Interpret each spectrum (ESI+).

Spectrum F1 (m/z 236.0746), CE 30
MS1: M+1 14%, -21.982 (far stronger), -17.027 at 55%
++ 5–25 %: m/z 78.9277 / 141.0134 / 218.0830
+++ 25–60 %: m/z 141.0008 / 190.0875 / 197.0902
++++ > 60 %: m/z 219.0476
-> Ion formula C12H14NO2S+; adduct and structure open. (p = 0.91). RT = 1.8 min.
Annotated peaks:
141.0008: C6H5O2S+
190.0875: C11H12NO2+
219.0476: C12H11O2S+

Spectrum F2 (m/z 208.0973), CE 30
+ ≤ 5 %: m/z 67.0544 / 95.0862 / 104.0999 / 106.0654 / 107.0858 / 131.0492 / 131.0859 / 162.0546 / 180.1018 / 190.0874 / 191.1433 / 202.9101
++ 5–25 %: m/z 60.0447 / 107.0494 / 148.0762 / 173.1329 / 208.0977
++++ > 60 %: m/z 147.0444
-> Ion formula C11H14NO3+; adduct and structure open. (p = 0.99). RT = 1.8 min.
Annotated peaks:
60.0447: C2H6NO+
107.0494: C7H7O+
147.0444: C9H7O2+
148.0762: C9H10NO+
180.1018: C10H14NO2+
208.0977: C11H14NO3+ (precursor)

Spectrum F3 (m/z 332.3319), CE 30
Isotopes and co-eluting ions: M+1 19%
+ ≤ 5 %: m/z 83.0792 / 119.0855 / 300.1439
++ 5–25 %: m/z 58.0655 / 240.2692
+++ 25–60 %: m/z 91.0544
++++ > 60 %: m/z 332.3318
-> Ion formula C23H42N+; adduct and structure open. (p = 1.00). RT = 1.8 min.
Annotated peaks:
58.0655: C3H8N+
91.0544: C7H7+
119.0855: C9H11+
240.2692: C16H34N+
332.3318: C23H42N+ (precursor)

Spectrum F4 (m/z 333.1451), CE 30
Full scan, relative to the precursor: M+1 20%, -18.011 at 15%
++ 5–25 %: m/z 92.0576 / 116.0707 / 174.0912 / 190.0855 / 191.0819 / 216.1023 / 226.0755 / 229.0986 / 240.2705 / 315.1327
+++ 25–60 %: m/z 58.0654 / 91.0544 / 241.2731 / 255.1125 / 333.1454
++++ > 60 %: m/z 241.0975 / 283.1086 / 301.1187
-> Ion formula C17H21N2O5+; adduct and structure open. (p = 0.91). RT = 1.8 min.
Annotated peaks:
58.0654: C3H8N+
91.0544: C7H7+
116.0707: C5H10NO2+
174.0912: C11H12NO+
191.0819: C10H11N2O2+
216.1023: C13H14NO2+
229.0986: C13H13N2O2+
241.0975: C14H13N2O2+
255.1125: C15H15N2O2+
283.1086: C16H15N2O3+
301.1187: C16H17N2O4+
333.1454: C17H21N2O5+ (precursor)

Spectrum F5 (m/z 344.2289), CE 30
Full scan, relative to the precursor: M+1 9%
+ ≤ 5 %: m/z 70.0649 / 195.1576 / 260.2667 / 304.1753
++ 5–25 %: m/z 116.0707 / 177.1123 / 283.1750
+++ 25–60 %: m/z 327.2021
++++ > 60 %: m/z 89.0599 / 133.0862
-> [M+NH4]+ of C14H30O8: heptaethylene glycol, OCCOCCOCCOCCOCCOCCOCCO. (p = 0.95). RT = 1.8 min.
Annotated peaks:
89.0599: C4H9O2+ (*CCOCCO)
133.0862: C6H13O3+ (*CCOCCOCCO)
177.1123: C8H17O4+ (*CCOCCOCCOCCO)
283.1750: C12H27O7+ (*OCCOCCOCCOCCOCCOCCO)
327.2021: C14H31O8+
Possible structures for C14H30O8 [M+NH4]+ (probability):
heptaethylene glycol, OCCOCCOCCOCCOCCOCCOCCO 0.95
not listed 0.05

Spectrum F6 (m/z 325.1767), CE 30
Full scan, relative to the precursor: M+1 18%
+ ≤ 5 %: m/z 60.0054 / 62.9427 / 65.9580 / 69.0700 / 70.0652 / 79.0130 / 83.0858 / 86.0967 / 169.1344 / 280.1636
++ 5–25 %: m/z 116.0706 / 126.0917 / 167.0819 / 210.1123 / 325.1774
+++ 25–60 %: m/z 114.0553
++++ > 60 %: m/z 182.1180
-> Formula only (level 4): C16H24N2O5, [M+H]+. RT = 1.8 min.
Annotated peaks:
69.0700: C5H9+
114.0553: C5H8NO2+
116.0706: C5H10NO2+
126.0917: C7H12NO+
167.0819: C8H11N2O2+
182.1180: C10H16NO2+
210.1123: C11H16NO3+
325.1774: C16H25N2O5+ (precursor)

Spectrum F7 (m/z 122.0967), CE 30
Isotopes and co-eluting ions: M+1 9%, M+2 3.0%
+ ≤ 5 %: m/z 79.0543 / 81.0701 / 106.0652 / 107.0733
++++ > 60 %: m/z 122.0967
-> Ion formula C8H12N+; adduct and structure open. (p = 1.00). RT = 1.8 min.
Annotated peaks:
79.0543: C6H7+
81.0701: C6H9+
106.0652: C7H8N+
107.0733: C7H9N+•
122.0967: C8H12N+ (precursor)

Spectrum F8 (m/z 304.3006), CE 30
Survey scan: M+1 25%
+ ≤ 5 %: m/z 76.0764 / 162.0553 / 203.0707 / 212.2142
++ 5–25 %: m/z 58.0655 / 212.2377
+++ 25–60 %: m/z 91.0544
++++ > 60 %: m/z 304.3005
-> Ion formula C21H38N+; adduct and structure open. (p = 1.00). RT = 1.8 min.
Annotated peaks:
58.0655: C3H8N+
91.0544: C7H7+
212.2377: C14H30N+
304.3005: C21H38N+ (precursor)

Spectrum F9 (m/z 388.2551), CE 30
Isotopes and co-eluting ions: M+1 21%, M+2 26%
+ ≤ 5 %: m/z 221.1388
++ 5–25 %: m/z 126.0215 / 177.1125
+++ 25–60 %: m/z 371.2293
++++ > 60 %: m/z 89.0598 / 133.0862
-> [M+NH4]+ of C16H34O9: Octaethylene glycol, OCCOCCOCCOCCOCCOCCOCCOCCO. Likely class: Organooxygen compounds. (p = 0.92). RT = 1.8 min.
Annotated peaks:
89.0598: C4H9O2+ (*CCOCCO)
133.0862: C6H13O3+ (*CCOCCOCCO)
177.1125: C8H17O4+ (*CCOCCOCCOCCO)
371.2293: C16H35O9+
Possible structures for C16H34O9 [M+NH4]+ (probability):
Octaethylene glycol, OCCOCCOCCOCCOCCOCCOCCOCCO 0.92
not listed 0.08

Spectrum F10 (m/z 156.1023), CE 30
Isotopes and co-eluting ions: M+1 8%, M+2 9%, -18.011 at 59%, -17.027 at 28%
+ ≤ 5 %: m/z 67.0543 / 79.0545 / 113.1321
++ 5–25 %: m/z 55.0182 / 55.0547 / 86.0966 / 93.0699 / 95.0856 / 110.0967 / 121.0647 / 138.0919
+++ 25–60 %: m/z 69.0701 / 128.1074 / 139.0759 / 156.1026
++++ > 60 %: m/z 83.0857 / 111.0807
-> Ion formula C8H14NO2+; adduct and structure open. (p = 1.00). RT = 1.8 min.
Annotated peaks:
55.0182: C3H3O+
55.0547: C4H7+
67.0543: C5H7+
69.0701: C5H9+
79.0545: C6H7+
83.0857: C6H11+
86.0966: C5H12N+
93.0699: C7H9+
95.0856: C7H11+
110.0967: C7H12N+
111.0807: C7H11O+
121.0647: C8H9O+
128.1074: C7H14NO+
138.0919: C8H12NO+
139.0759: C8H11O2+
156.1026: C8H14NO2+ (precursor)

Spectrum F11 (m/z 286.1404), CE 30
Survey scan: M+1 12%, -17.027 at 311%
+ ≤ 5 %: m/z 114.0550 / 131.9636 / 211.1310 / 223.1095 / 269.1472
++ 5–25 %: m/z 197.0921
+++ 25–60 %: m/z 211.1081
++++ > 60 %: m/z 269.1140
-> Ion formula C12H20N3O5+; adduct and structure open. (p = 0.97). RT = 1.9 min.
Annotated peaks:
197.0921: C9H13N2O3+
211.1081: C10H15N2O3+
269.1140: C12H17N2O5+

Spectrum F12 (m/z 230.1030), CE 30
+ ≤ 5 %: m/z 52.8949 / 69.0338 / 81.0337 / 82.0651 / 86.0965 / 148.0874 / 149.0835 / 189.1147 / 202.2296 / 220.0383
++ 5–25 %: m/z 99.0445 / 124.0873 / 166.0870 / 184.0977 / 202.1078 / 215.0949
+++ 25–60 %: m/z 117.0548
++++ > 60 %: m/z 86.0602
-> Ion formula C10H16NO5+; adduct and structure open. (p = 0.98). RT = 1.9 min.
Annotated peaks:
86.0602: C4H8NO+
99.0445: C5H7O2+
117.0548: C5H9O3+
166.0870: C9H12NO2+
184.0977: C9H14NO3+
202.1078: C9H16NO4+

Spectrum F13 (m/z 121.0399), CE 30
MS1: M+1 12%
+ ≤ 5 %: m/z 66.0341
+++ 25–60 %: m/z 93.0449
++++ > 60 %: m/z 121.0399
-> Ion formula C6H5N2O+; adduct and structure open. (p = 1.00). RT = 1.9 min.
Annotated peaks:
93.0449: C5H5N2+
121.0399: C6H5N2O+ (precursor)
Possible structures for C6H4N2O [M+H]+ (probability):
2-formylpyrrole-1-carbonitrile, N#Cn1cccc1C=O 0.04
pyrrolo[1,2-a]imidazol-5-one, O=C1C=Cc2nccn21 0.04
5-formyl-1H-pyrrole-2-carbonitrile, N#Cc1ccc(C=O)[nH]1 0.04
not listed 0.88

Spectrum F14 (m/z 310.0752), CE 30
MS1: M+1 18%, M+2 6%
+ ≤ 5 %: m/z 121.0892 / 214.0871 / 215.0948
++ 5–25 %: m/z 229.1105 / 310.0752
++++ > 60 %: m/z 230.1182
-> Ion C14H16NO5S+; neutral C14H15NO5S, RDBE 8; structure open. RT = 1.9 min.
Annotated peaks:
230.1182: C14H16NO2+
310.0752: C14H16NO5S+ (precursor)

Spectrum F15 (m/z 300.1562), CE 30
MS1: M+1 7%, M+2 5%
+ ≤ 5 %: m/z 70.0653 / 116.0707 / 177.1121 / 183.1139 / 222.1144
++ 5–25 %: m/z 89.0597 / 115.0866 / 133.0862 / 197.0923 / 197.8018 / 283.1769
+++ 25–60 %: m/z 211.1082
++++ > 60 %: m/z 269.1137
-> Best ion formula, uncertain: C13H22N3O5+. (p = 0.62). RT = 1.9 min.
Annotated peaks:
89.0597: C4H9O2+
115.0866: C5H11N2O+
133.0862: C6H13O3+
197.0923: C9H13N2O3+
211.1082: C10H15N2O3+
269.1137: C12H17N2O5+

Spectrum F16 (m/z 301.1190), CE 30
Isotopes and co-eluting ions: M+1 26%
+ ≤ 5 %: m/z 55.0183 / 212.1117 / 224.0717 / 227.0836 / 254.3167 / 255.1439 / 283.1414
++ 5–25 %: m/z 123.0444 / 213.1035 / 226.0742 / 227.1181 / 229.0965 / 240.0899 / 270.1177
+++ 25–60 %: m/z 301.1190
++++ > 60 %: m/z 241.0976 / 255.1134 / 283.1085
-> Ion formula C16H17N2O4+; adduct and structure open. (p = 1.00). RT = 1.9 min.
Annotated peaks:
55.0183: C3H3O+
123.0444: C7H7O2+
213.1035: C13H13N2O+
226.0742: C13H10N2O2+•
227.1181: C14H15N2O+
240.0899: C14H12N2O2+•
241.0976: C14H13N2O2+
255.1134: C15H15N2O2+
283.1085: C16H15N2O3+
301.1190: C16H17N2O4+ (precursor)

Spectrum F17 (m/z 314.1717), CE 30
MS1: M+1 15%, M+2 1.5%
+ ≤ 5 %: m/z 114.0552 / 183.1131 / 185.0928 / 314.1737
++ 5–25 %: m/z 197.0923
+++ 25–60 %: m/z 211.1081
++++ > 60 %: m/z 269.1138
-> Ion formula C14H24N3O5+; adduct and structure open. (p = 0.95). RT = 1.9 min.
Annotated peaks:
197.0923: C9H13N2O3+
211.1081: C10H15N2O3+
269.1138: C12H17N2O5+
314.1737: C14H24N3O5+ (precursor)

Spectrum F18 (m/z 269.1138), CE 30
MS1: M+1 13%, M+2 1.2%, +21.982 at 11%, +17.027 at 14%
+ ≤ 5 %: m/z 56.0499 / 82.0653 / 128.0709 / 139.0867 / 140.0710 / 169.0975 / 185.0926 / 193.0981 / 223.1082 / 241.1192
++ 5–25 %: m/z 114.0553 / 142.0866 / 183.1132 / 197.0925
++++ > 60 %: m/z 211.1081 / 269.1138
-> Ion formula C12H17N2O5+; adduct and structure open. (p = 0.98). RT = 1.9 min.
Annotated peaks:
114.0553: C5H8NO2+
142.0866: C7H12NO2+
183.1132: C9H15N2O2+
197.0925: C9H13N2O3+
211.1081: C10H15N2O3+
269.1138: C12H17N2O5+ (precursor)

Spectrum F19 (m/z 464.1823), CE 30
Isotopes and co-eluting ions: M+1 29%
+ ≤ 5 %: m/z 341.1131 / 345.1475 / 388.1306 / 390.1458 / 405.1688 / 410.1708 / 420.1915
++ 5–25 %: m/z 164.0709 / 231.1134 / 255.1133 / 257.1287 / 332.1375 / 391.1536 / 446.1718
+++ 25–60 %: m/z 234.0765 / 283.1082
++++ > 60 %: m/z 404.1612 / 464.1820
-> C25H26N3O6+; most likely C25H25N3O6 as [M+H]+. No structure assigned. Likely class: Tetrapyrroles and derivatives. (p = 0.97). RT = 1.9 min.
Annotated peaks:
164.0709: C9H10NO2+
231.1134: C13H15N2O2+
234.0765: C12H12NO4+
255.1133: C15H15N2O2+
257.1287: C15H17N2O2+
283.1082: C16H15N2O3+
388.1306: C22H18N3O4+
390.1458: C22H20N3O4+
391.1536: C22H21N3O4+•
404.1612: C23H22N3O4+
446.1718: C25H24N3O5+
464.1820: C25H26N3O6+ (precursor)

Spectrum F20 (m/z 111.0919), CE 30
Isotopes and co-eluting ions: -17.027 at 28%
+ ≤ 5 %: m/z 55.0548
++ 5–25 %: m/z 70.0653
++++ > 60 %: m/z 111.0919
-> Ion formula C6H11N2+; adduct and structure open. (p = 1.00). RT = 2.0 min.
Annotated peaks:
55.0548: C4H7+
70.0653: C4H8N+
111.0919: C6H11N2+ (precursor)

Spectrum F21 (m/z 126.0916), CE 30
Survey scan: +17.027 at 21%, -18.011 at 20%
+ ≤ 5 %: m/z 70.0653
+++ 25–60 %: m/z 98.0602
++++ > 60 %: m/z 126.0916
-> Ion formula C7H12NO+; adduct and structure open. May be an in-source fragment. (p = 1.00). RT = 2.0 min.
Annotated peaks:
70.0653: C4H8N+
98.0602: C5H8NO+
126.0916: C7H12NO+ (precursor)

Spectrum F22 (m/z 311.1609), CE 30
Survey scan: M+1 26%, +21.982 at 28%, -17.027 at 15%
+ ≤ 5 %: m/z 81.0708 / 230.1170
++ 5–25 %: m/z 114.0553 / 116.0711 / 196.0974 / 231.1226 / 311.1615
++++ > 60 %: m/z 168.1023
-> C15H23N2O5+; most likely C15H22N2O5 as [M+H]+. No structure assigned. Likely class: Carboxylic acids and derivatives. (p = 0.88). RT = 2.0 min.
Annotated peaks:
114.0553: C5H8NO2+
116.0711: C5H10NO2+
168.1023: C9H14NO2+
196.0974: C10H14NO3+
231.1226: C11H19O5+
311.1615: C15H23N2O5+ (precursor)

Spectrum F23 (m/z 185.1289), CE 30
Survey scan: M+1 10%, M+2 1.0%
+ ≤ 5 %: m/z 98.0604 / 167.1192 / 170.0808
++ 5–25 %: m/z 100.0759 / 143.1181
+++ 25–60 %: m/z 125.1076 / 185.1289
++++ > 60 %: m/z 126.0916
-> Ion formula C9H17N2O2+; adduct and structure open. (p = 1.00). RT = 2.0 min.
Annotated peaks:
100.0759: C5H10NO+
125.1076: C7H13N2+
126.0916: C7H12NO+
143.1181: C7H15N2O+
185.1289: C9H17N2O2+ (precursor)

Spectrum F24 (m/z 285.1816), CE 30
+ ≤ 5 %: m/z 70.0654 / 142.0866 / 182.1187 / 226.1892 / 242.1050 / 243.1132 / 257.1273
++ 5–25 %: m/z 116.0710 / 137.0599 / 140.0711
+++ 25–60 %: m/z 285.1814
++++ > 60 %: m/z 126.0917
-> Ion formula C14H25N2O4+; adduct and structure open. (p = 0.97). RT = 2.0 min.
Annotated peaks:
116.0710: C5H10NO2+
126.0917: C7H12NO+
137.0599: C8H9O2+
140.0711: C7H10NO2+
285.1814: C14H25N2O4+ (precursor)

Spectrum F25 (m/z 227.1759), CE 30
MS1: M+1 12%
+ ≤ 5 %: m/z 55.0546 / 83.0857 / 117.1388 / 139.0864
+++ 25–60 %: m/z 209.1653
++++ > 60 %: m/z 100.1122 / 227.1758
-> Ion formula C12H23N2O2+; adduct and structure open. (p = 1.00). RT = 2.1 min.
Annotated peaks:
83.0857: C6H11+
100.1122: C6H14N+
209.1653: C12H21N2O+
227.1758: C12H23N2O2+ (precursor)

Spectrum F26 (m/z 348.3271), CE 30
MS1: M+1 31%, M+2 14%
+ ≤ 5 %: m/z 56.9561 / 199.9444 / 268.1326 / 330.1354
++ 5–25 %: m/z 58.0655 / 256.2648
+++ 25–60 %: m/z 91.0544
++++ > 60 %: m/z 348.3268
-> Ion formula C23H42NO+; adduct and structure open. Likely class: Benzene and substituted derivatives. (p = 1.00). RT = 2.1 min.
Annotated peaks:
58.0655: C3H8N+
91.0544: C7H7+
256.2648: C16H34NO+
348.3268: C23H42NO+ (precursor)

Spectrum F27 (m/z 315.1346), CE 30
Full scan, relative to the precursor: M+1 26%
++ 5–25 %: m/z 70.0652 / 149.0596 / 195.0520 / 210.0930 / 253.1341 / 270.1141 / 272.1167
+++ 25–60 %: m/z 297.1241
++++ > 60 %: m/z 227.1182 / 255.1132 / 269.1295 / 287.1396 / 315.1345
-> C17H19N2O4+; most likely C17H18N2O4 as [M+H]+. No structure assigned. (p = 0.96). RT = 2.2 min.
Annotated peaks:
70.0652: C4H8N+
149.0596: C9H9O2+
227.1182: C14H15N2O+
253.1341: C16H17N2O+
255.1132: C15H15N2O2+
269.1295: C16H17N2O2+
270.1141: C16H16NO3+
272.1167: C15H16N2O3+•
287.1396: C16H19N2O3+
297.1241: C17H17N2O3+
315.1345: C17H19N2O4+ (precursor)

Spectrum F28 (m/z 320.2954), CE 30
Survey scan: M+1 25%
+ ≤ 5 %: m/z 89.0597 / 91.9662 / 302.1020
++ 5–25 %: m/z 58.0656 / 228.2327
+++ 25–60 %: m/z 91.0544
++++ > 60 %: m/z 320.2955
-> C21H38NO+; most likely C21H38NO as [M]+. No structure assigned. (p = 0.94). RT = 2.2 min.
Annotated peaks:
58.0656: C3H8N+
91.0544: C7H7+
228.2327: C14H30NO+
320.2955: C21H38NO+ (precursor)
Possible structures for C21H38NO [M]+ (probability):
benzyl-(12-hydroxydodecyl)-dimethylazanium, C[N+](C)(CCCCCCCCCCCCO)Cc1ccccc1 0.48
benzyl-(2-hydroxydodecyl)-dimethylazanium, CCCCCCCCCCC(O)C[N+](C)(C)Cc1ccccc1 0.12
benzyl-(11-hydroxydodecyl)-dimethylazanium, CC(O)CCCCCCCCCC[N+](C)(C)Cc1ccccc1 0.10
not listed 0.30

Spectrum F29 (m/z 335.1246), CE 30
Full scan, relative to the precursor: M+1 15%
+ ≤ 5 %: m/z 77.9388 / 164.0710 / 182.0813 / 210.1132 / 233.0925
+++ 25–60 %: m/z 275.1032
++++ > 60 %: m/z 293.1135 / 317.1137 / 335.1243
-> Ion formula C16H19N2O6+; adduct and structure open. (p = 0.99). RT = 2.2 min.
Annotated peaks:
164.0710: C9H10NO2+
182.0813: C9H12NO3+
233.0925: C12H13N2O3+
275.1032: C14H15N2O4+
293.1135: C14H17N2O5+
317.1137: C16H17N2O5+
335.1243: C16H19N2O6+ (precursor)

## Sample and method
Organism: Homo sapiens
Mass spectrometer: Thermo Q Exactive Plus Orbitrap
Time: time point 16
Method: HILIC, positive mode
Material: jejunum lumen supernatant
Sample metadata: factor: Time point 16
Data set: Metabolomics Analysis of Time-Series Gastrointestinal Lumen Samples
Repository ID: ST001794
